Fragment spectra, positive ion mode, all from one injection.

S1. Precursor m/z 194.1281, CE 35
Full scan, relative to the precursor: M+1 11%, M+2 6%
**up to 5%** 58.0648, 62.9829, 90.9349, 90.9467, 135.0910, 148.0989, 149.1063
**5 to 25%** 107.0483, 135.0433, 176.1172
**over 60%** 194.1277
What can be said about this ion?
Composition C10H16N3O+; not identified further. Observed at 4.8 min.
Peak assignments: m/z 58.0648 C3H8N+; m/z 107.0483 C7H7O+ (C3H9N3 lost); m/z 135.0910 C8H11N2+ (C2H5NO lost); m/z 148.0989 C9H12N2+•; m/z 149.1063 C9H13N2+ (CH3NO lost); m/z 176.1172 C10H14N3+ (H2O lost); m/z 194.1277 precursor

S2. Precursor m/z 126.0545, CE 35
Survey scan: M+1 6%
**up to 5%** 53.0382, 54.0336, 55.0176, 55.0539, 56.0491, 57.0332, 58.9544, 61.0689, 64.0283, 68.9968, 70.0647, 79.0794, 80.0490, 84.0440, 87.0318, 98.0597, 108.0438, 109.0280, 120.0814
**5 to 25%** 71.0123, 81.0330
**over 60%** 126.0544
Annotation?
Composition C6H8NO2+; not identified further. Observed at 4.8 min.
Peak assignments: m/z 53.0382 C4H5+ (C2H3NO2 lost); m/z 54.0336 C3H4N+ (C3H4O2 lost); m/z 55.0176 C3H3O+ (C3H5NO lost); m/z 55.0539 C4H7+ (C2HNO2 lost); m/z 56.0491 C3H6N+ (C3H2O2 lost); m/z 57.0332 C3H5O+ (C3H3NO lost); m/z 68.9968 C3HO2+ (C3H7N lost); m/z 70.0647 C4H8N+ (C2O2 lost); m/z 71.0123 C3H3O2+ (C3H5N lost); m/z 80.0490 C5H6N+ (CH2O2 lost); m/z 81.0330 C5H5O+ (CH3NO lost); m/z 84.0440 C4H6NO+ (C2H2O lost); m/z 98.0597 C5H8NO+ (CO lost); m/z 108.0438 C6H6NO+ (H2O lost); m/z 109.0280 C6H5O2+ (NH3 lost); m/z 126.0544 precursor

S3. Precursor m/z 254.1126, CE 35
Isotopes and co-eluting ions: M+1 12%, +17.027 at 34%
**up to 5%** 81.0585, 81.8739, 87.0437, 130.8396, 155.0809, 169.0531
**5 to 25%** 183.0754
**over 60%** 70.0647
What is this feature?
Composition C11H16N3O4+; not identified further. Observed at 4.8 min.
Peak assignments: m/z 70.0647 C4H8N+; m/z 155.0809 C7H11N2O2+ (C4H5NO2 lost); m/z 183.0754 C8H11N2O3+ (C3H5NO lost)

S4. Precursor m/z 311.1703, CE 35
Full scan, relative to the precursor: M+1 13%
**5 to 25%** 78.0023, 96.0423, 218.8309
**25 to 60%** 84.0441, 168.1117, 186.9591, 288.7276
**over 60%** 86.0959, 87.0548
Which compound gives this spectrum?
Composition C14H23N4O4+; not identified further. Observed at 4.9 min.
Peak assignments: m/z 84.0441 C4H6NO+; m/z 86.0959 C5H12N+; m/z 87.0548 C3H7N2O+; m/z 168.1117 C8H14N3O+

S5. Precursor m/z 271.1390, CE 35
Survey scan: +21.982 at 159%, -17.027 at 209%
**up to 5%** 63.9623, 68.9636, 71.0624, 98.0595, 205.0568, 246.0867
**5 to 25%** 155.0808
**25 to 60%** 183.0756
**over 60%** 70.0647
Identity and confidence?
Likely formula C11H18N4O4 ([M+H]+, ion C11H19N4O4+). Likely class: Carboxylic acids and derivatives. Observed at 4.9 min.
Chance of each structure for C11H18N4O4 [M+H]+: CC(NC(=O)C1CCCN1C(=O)CNC=O)C(N)=O (in silico): 0.11; CC(NC(=O)CNC(=O)C1CCCN1C=O)C(N)=O (in silico): 0.08; something else: 0.81
Peak assignments: m/z 70.0647 C4H8N+; m/z 98.0595 C5H8NO+; m/z 155.0808 C7H11N2O2+; m/z 183.0756 C8H11N2O3+ (C3H8N2O lost)

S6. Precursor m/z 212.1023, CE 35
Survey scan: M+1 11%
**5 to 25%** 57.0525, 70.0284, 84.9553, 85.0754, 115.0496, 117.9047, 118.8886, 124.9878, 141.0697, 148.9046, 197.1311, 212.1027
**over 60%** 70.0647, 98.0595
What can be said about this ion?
Composition C9H14N3O3+; not identified further. Observed at 4.9 min.
Peak assignments: m/z 70.0284 C3H4NO+; m/z 70.0647 C4H8N+; m/z 85.0754 C4H9N2+; m/z 98.0595 C5H8NO+; m/z 115.0496 C4H7N2O2+ (C5H7NO lost); m/z 212.1027 precursor

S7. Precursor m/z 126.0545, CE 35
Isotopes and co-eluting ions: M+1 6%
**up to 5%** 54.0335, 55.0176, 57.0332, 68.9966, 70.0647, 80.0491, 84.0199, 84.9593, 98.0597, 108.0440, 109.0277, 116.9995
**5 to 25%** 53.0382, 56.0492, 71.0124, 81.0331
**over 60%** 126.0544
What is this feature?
Composition C6H8NO2+; not identified further. Observed at 4.9 min.
Peak assignments: m/z 53.0382 C4H5+ (C2H3NO2 lost); m/z 54.0335 C3H4N+ (C3H4O2 lost); m/z 55.0176 C3H3O+ (C3H5NO lost); m/z 56.0492 C3H6N+ (C3H2O2 lost); m/z 57.0332 C3H5O+ (C3H3NO lost); m/z 68.9966 C3HO2+ (C3H7N lost); m/z 70.0647 C4H8N+ (C2O2 lost); m/z 71.0124 C3H3O2+ (C3H5N lost); m/z 80.0491 C5H6N+ (CH2O2 lost); m/z 81.0331 C5H5O+ (CH3NO lost); m/z 98.0597 C5H8NO+ (CO lost); m/z 108.0440 C6H6NO+ (H2O lost); m/z 109.0277 C6H5O2+ (NH3 lost); m/z 126.0544 precursor

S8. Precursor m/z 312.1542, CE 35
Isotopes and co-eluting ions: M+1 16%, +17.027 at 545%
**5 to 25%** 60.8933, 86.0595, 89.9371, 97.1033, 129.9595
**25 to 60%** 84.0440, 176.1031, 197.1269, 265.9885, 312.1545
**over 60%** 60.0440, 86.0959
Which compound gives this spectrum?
Composition C14H22N3O5+; not identified further. Observed at 4.9 min.
Peak assignments: m/z 60.0440 C2H6NO+; m/z 84.0440 C4H6NO+; m/z 86.0595 C4H8NO+; m/z 86.0959 C5H12N+; m/z 197.1269 C10H17N2O2+; m/z 312.1545 precursor

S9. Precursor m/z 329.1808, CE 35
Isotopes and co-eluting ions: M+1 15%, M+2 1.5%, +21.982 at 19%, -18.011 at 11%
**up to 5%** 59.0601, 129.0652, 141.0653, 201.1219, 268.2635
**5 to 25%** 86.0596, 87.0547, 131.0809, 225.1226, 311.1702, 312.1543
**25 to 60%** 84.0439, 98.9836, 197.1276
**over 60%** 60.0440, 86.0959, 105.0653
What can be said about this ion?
Likely formula C14H24N4O5 ([M+H]+, ion C14H25N4O5+). Observed at 4.9 min.
Chance of each structure for C14H24N4O5 [M+H]+: CC(C)CC(NC(=O)C1CCC(=O)N1)C(=O)NC(CO)C(N)=O (in silico): 0.15; something else: 0.85
Peak assignments: m/z 60.0440 C2H6NO+; m/z 84.0439 C4H6NO+; m/z 86.0596 C4H8NO+; m/z 86.0959 C5H12N+; m/z 87.0547 C3H7N2O+; m/z 105.0653 C3H9N2O2+; m/z 129.0652 C5H9N2O2+; m/z 131.0809 C5H11N2O2+; m/z 197.1276 C10H17N2O2+; m/z 225.1226 C11H17N2O3+; m/z 311.1702 C14H23N4O4+ (H2O lost); m/z 312.1543 C14H22N3O5+ (NH3 lost)

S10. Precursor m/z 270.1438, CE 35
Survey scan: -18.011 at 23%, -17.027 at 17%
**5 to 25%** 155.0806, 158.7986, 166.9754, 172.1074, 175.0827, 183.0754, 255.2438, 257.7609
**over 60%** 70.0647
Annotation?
Likely formula C12H19N3O4 ([M+H]+, ion C12H20N3O4+). Observed at 4.9 min.
Peak assignments: m/z 70.0647 C4H8N+; m/z 155.0806 C7H11N2O2+; m/z 172.1074 C7H14N3O2+ (C5H6O2 lost); m/z 183.0754 C8H11N2O3+ (C4H9NO lost)

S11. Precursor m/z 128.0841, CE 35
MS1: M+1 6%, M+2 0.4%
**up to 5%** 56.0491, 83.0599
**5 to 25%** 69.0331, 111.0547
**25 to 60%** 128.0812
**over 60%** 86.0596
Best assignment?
Likely formula C5H9N3O ([M+H]+, ion C5H10N3O+). Observed at 4.9 min.
Chance of each structure for C5H11N3O2 [M+H-H2O]+: 4-guanidinobutanoic acid, NC(N)=NCCCC(=O)O: 0.11; something else: 0.89
Peak assignments: m/z 69.0331 C4H5O+ (CH5N3 lost); m/z 86.0596 C4H8NO+ (CH2N2 lost); m/z 111.0547 C5H7N2O+ (NH3 lost); m/z 128.0812 precursor

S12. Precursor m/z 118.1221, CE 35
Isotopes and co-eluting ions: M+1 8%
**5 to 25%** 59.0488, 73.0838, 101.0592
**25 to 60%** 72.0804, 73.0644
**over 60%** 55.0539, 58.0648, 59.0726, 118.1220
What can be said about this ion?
Composition C6H16NO+; not identified further. Observed at 4.9 min.
Peak assignments: m/z 55.0539 C4H7+ (C2H9NO lost); m/z 58.0648 C3H8N+ (C3H8O lost); m/z 59.0488 C3H7O+ (C3H9N lost); m/z 72.0804 C4H10N+ (C2H6O lost); m/z 73.0644 C4H9O+ (C2H7N lost); m/z 118.1220 precursor

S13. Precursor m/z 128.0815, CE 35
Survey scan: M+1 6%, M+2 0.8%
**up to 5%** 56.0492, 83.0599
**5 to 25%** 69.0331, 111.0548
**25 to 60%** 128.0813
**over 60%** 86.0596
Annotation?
Composition C5H10N3O+; not identified further. Observed at 4.9 min.
Peak assignments: m/z 69.0331 C4H5O+ (CH5N3 lost); m/z 86.0596 C4H8NO+ (CH2N2 lost); m/z 111.0548 C5H7N2O+ (NH3 lost); m/z 128.0813 precursor

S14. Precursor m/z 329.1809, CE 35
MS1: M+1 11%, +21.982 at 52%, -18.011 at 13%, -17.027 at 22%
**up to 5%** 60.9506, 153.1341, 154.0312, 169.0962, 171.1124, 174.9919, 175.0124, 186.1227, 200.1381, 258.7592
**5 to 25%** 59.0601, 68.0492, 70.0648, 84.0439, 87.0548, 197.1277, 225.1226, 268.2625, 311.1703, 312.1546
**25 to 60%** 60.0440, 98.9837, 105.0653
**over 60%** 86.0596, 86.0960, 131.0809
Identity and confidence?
Likely formula C14H24N4O5 ([M+H]+, ion C14H25N4O5+). Observed at 4.9 min.
Peak assignments: m/z 59.0601 C2H7N2+; m/z 60.0440 C2H6NO+; m/z 68.0492 C4H6N+; m/z 70.0648 C4H8N+; m/z 84.0439 C4H6NO+; m/z 86.0596 C4H8NO+; m/z 86.0960 C5H12N+; m/z 87.0548 C3H7N2O+; m/z 105.0653 C3H9N2O2+; m/z 131.0809 C5H11N2O2+; m/z 197.1277 C10H17N2O2+; m/z 225.1226 C11H17N2O3+; m/z 311.1703 C14H23N4O4+ (H2O lost); m/z 312.1546 C14H22N3O5+ (NH3 lost)

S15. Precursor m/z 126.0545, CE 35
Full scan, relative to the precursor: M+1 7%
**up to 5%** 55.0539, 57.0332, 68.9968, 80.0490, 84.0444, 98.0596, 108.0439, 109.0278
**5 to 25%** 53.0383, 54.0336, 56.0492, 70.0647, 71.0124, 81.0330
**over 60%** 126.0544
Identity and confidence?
Likely formula C6H7NO2 ([M+H]+, ion C6H8NO2+). Observed at 4.9 min.
Chance of each structure for C6H7NO2 [M+H]+: 2-methyl-4H-1,4-oxazepin-5-one, CC1=CNC(=O)C=CO1: 0.06; Cc1occc(=O)c1N (in silico): 0.04; Cc1c(N)occc1=O (in silico): 0.03; something else: 0.87
Peak assignments: m/z 53.0383 C4H5+ (C2H3NO2 lost); m/z 54.0336 C3H4N+ (C3H4O2 lost); m/z 55.0539 C4H7+ (C2HNO2 lost); m/z 56.0492 C3H6N+ (C3H2O2 lost); m/z 57.0332 C3H5O+ (C3H3NO lost); m/z 68.9968 C3HO2+ (C3H7N lost); m/z 70.0647 C4H8N+ (C2O2 lost); m/z 71.0124 C3H3O2+ (C3H5N lost); m/z 80.0490 C5H6N+ (CH2O2 lost); m/z 81.0330 C5H5O+ (CH3NO lost); m/z 84.0444 C4H6NO+ (C2H2O lost); m/z 98.0596 C5H8NO+ (CO lost); m/z 108.0439 C6H6NO+ (H2O lost); m/z 109.0278 C6H5O2+ (NH3 lost); m/z 126.0544 precursor

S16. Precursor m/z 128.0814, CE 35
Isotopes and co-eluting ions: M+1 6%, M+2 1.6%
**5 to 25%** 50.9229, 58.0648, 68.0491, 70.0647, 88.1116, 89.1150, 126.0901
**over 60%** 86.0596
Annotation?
Composition C5H10N3O+; not identified further. Observed at 5.0 min.
Peak assignments: m/z 58.0648 C3H8N+ (C2H2N2O lost); m/z 68.0491 C4H6N+ (CH4N2O lost); m/z 70.0647 C4H8N+ (CH2N2O lost); m/z 86.0596 C4H8NO+ (CH2N2 lost)

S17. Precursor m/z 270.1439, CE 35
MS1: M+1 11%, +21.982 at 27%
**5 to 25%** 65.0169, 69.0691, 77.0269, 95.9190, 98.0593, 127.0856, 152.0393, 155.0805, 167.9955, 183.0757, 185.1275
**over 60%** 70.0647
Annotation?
Likely formula C12H19N3O4 ([M+H]+, ion C12H20N3O4+). Observed at 5.0 min.
Peak assignments: m/z 69.0691 C5H9+; m/z 70.0647 C4H8N+; m/z 98.0593 C5H8NO+; m/z 127.0856 C6H11N2O+; m/z 155.0805 C7H11N2O2+; m/z 183.0757 C8H11N2O3+ (C4H9NO lost); m/z 185.1275 C9H17N2O2+ (C3H3NO2 lost)

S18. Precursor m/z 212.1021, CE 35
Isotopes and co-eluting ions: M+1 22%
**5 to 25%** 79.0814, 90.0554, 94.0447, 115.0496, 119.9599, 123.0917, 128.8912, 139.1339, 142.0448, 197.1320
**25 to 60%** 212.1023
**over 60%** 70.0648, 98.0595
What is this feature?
Composition C9H14N3O3+; not identified further. Observed at 5.0 min.
Peak assignments: m/z 70.0648 C4H8N+; m/z 90.0554 C3H8NO2+; m/z 98.0595 C5H8NO+; m/z 115.0496 C4H7N2O2+ (C5H7NO lost); m/z 123.0917 C7H11N2+ (C2H3NO3 lost); m/z 212.1023 precursor

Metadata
Organism or sample type: Homo sapiens
Mass spectrometer: Obitrap ID-X Tribrid
Clinical group: deceased body donor
Decomposition stage: Fresh
Method: HILIC, positive ESI, metabolomics
Time: 2-10 days (fresh, pre-placement)
Material: tibial bone
Study: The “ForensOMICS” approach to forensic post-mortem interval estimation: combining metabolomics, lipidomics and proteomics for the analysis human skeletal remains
